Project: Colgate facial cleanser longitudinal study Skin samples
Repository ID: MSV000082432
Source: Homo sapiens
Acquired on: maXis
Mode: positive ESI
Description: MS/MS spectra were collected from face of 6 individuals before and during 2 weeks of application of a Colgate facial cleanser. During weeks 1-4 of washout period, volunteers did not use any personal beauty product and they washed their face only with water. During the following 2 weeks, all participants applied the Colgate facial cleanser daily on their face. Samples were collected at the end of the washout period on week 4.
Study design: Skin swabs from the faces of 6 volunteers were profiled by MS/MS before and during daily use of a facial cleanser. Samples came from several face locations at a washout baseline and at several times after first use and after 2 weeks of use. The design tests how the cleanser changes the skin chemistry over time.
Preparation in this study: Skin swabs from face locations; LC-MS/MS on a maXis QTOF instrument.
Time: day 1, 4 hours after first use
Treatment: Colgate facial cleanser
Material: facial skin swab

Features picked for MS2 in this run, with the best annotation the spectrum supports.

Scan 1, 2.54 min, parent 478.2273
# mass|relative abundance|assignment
85.0281|32|C4H5O2+
107.0474|28|
115.0386|55|C5H7O3+
133.0500|100|C5H9O4+
149.1007|32|
150.0796|31|
233.1149|36|C14H17O3+
234.1182|35|
279.1330|29|
295.0996|71|C11H19O9+
315.1393|31|
329.1664|38|
460.2816|39|
478.2272|61|precursor
Which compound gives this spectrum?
Composition C21H36NO11+; not identified further. Confidence 0.95.

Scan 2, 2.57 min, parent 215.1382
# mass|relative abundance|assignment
97.0650|22|C6H9O+
109.0946|12|
119.0879|8|
135.0789|9|
152.1412|6|
154.1240|20|
168.0784|11|
170.0691|11|
170.1085|9|
172.1343|100|C9H18NO2+ (HNCO lost)
173.0576|18|
173.1424|29|
197.1287|59|C10H17N2O2+ (H2O lost)
215.1392|49|precursor
Identity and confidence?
Dethiobiotin, CC1NC(=O)NC1CCCCCC(=O)O; C10H18N2O3, [M+H]+. No standard was run. Class: Fatty Acyls. Confidence 0.92.
Ranked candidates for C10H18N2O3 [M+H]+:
0.92 Dethiobiotin, CC1NC(=O)NC1CCCCCC(=O)O
0.08 something else

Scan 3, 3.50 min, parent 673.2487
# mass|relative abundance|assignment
151.0394|18|C8H7O3+
169.0501|13|C8H9O4+
181.0486|100|C9H9O4+
182.0526|13|
199.0596|10|C9H11O5+
313.0880|28|C21H13O3+
314.0968|7|
325.0935|4|C15H17O8+
326.1027|4|
331.1547|10|C19H23O5+
343.0982|20|C22H15O4+
343.1512|4|
344.0982|7|
671.3142|4|
Annotation?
C34H41O14+; most likely C34H40O14 as [M+H]+. No structure assigned. Class: Tannins. Confidence 0.90.

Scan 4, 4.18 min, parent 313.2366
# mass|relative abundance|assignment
111.0814|10|C7H11O+
149.0618|23|
161.1354|18|
173.1175|16|C9H17O3+
177.1226|12|
189.1215|15|
195.1387|43|C12H19O2+
199.1520|11|
213.1478|41|C12H21O3+
277.2153|96|C18H29O2+ (2 H2O lost)
278.2197|18|
295.2270|100|C18H31O3+ (H2O lost)
296.2303|14|
311.2139|12|
Annotation?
Composition C18H33O4+; not identified further. Confidence 1.00.

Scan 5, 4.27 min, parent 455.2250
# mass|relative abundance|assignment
95.0491|2|C6H7O+
125.0944|2|C6H14NaO+
153.0933|2|
201.1200|2|
211.0954|8|
239.1266|14|
245.1377|3|C12H21O5+
267.1189|5|C12H20NaO5+
435.2363|2|
437.3012|2|
453.2016|3|
453.2476|2|
453.2777|4|
455.2251|100|precursor
Which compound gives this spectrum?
Tentative composition C21H36NaO9+.

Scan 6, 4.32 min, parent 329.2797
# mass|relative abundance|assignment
136.0874|2|
152.0731|3|
171.1152|2|
201.1653|2|
225.2025|2|
226.1809|3|
226.2172|100|C14H28NO+
227.2203|19|
227.2471|2|
243.1074|3|
274.1877|2|
303.1244|3|
309.2241|3|
329.2792|13|precursor
Best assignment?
Composition C18H37N2O3+; not identified further. Confidence 1.00.
Ranked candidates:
0.30 carboxymethyl-[2-(dodecanoylamino)ethyl]-dimethylazanium, CCCCCCCCCCCC(=O)NCC[N+](C)(C)CC(=O)[O-] as [M+H]+
0.11 carboxymethyl-dimethyl-[3-(undecanoylamino)propyl]azanium, CCCCCCCCCCC(=O)NCCC[N+](C)(C)CC(=O)O as [M]+
0.59 something else

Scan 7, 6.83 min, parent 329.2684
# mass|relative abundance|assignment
93.0716|9|
97.1004|10|C7H13+
121.1002|17|C9H13+
123.1149|14|
135.1160|12|C10H15+
149.1330|10|C11H17+
219.2115|74|C16H27+
220.2170|13|
237.2207|100|C16H29O+ (C3H8O3 lost)
238.2232|16|
255.2315|24|C16H31O2+ (C3H6O2 lost)
311.2586|50|C19H35O3+ (H2O lost)
312.2586|14|
329.2722|21|
What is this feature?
Composition C19H37O4+; not identified further. Confidence 1.00.

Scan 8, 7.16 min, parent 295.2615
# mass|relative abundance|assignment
97.0992|21|
107.0860|9|C8H11+
109.1013|13|C8H13+
121.0996|10|
137.1328|10|C10H17+
143.1072|10|C8H15O2+
149.1310|15|C11H17+
163.1458|13|
219.2111|33|C16H27+ (C3H8O2 lost)
237.2221|56|C16H29O+ (C3H6O lost)
245.2265|22|C18H29+ (CH6O2 lost)
255.2308|100|C16H31O2+ (C3H4 lost)
263.2341|22|
295.2645|12|precursor
Best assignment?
Composition C19H35O2+; not identified further. Confidence 1.00.

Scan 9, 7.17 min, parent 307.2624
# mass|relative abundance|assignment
95.0854|37|C7H11+
109.1010|33|C8H13+
123.1188|13|
137.1344|15|
151.1505|14|
159.1182|6|
163.1483|8|C12H19+
165.1259|8|C11H17O+
165.1659|6|
237.1878|6|
243.2125|12|
251.2005|8|C16H27O2+ (C4H8 lost)
261.2198|38|C18H29O+ (C2H6O lost)
307.2632|100|precursor
What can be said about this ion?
Composition C20H35O2+; not identified further. Class: Fatty Acyls. May be an in-source fragment. Confidence 1.00.

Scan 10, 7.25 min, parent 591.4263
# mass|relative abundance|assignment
317.1712|2|
411.3621|100|C29H47O+
412.3651|28|
413.3694|5|
429.3730|8|C29H49O2+
430.3753|2|
589.4299|4|
591.4263|10|precursor
Which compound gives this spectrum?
C35H59O7+; most likely C35H58O7 as [M+H]+. No structure assigned. Confidence 0.95.
Ranked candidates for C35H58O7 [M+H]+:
0.47 CCC(CCC(C)C1CCC2C3C(=O)C=C4CC(OC5OC(CO)C(O)C(O)C5O)CCC4(C)C3CCC12C)C(C)C
0.53 something else

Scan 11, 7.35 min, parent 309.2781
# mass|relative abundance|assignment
81.0711|26|
97.0680|17|
99.0783|18|
107.0857|36|C8H11+
109.1032|20|
123.1174|34|C9H15+
151.1156|20|
179.1770|22|
233.2204|22|
243.2100|23|C18H27+ (C2H10O2 lost)
245.2250|74|C18H29+ (C2H8O2 lost)
263.2372|100|C18H31O+ (C2H6O lost)
279.2311|79|C18H31O2+ (C2H6 lost)
309.2799|39|precursor
Identity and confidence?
Composition C20H37O2+; not identified further. Confidence 1.00.

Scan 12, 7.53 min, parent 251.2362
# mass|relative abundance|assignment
93.0699|13|C7H9+
97.1001|6|C7H13+
99.0786|5|
117.0943|11|
121.1024|10|
125.1334|12|C9H17+
135.1175|9|C10H15+
136.1163|4|
153.1639|7|C11H21+ (C6H10O lost)
177.1703|10|
178.1625|5|
233.2257|21|C17H29+ (H2O lost)
234.2319|9|
251.2372|100|precursor
Identity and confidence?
Composition C17H31O+; not identified further. Class: Fatty Acyls. Confidence 1.00.

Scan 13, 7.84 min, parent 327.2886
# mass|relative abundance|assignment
95.0815|13|
121.0974|10|
139.1432|11|
149.1351|13|
179.1431|13|C12H19O+
181.1567|16|
209.1191|10|
247.2407|56|C18H31+ (C2H8O3 lost)
265.2524|100|C18H33O+ (C2H6O2 lost)
266.2538|24|
299.2625|25|
300.2682|13|
309.2737|13|
327.2881|68|precursor
Identity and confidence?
Composition C20H39O3+; not identified further. Confidence 0.98.

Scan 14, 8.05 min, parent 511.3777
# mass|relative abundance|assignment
161.1309|24|C12H17+
177.1629|30|C13H21+
187.1486|36|C14H19+
189.1640|34|C14H21+
191.1802|53|C14H23+
203.1779|100|C15H23+
215.1793|36|C16H23+
235.1697|20|C15H23O2+
247.1691|24|C16H23O2+
261.1872|19|
263.2035|31|
451.3581|91|C31H47O2+ (C2H4O2 lost)
453.3740|20|C31H49O2+ (C2H2O2 lost)
511.3744|45|precursor
Identity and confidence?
Composition C33H51O4+; not identified further. Class: Prenol lipids. Confidence 1.00.

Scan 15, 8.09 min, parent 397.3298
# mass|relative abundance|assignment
83.0858|8|C6H11+
97.0999|15|C7H13+
107.0842|8|C8H11+
125.0947|19|C8H13O+
143.1039|17|
219.2112|11|C16H27+
237.2207|51|C16H29O+
238.2220|7|
299.1573|7|
361.3088|10|C24H41O2+ (2 H2O lost)
379.3217|100|C24H43O3+ (H2O lost)
380.3204|34|
395.3690|12|
397.3282|34|precursor
What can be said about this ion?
Composition C24H45O4+; not identified further. Confidence 0.99.

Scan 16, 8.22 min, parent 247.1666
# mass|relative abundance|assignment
124.0871|100|C6H10N3+
125.0941|19|
165.1159|15|
189.1118|33|C10H13N4+ (C2H6N2 lost)
206.1392|24|C10H16N5+ (C2H3N lost)
231.1299|19|
247.1643|42|precursor
Which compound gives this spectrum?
Composition C12H19N6+; not identified further. Confidence 0.92.

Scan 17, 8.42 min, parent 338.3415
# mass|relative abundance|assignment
95.0832|1|
97.1013|3|C7H13+
111.0792|1|C7H11O+
135.1151|1|
142.1228|1|C8H16NO+
149.1342|1|
163.1491|1|C12H19+
184.1703|1|C11H22NO+
198.1835|1|C12H24NO+
226.2141|1|
303.3041|4|C22H39+ (H2O + NH3 lost)
321.3158|11|C22H41O+ (NH3 lost)
322.3211|3|
338.3414|100|precursor
Annotation?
C22H43NO, seen as [M+H]+: FA 22:1 amide. Belongs to fatty acid amide.
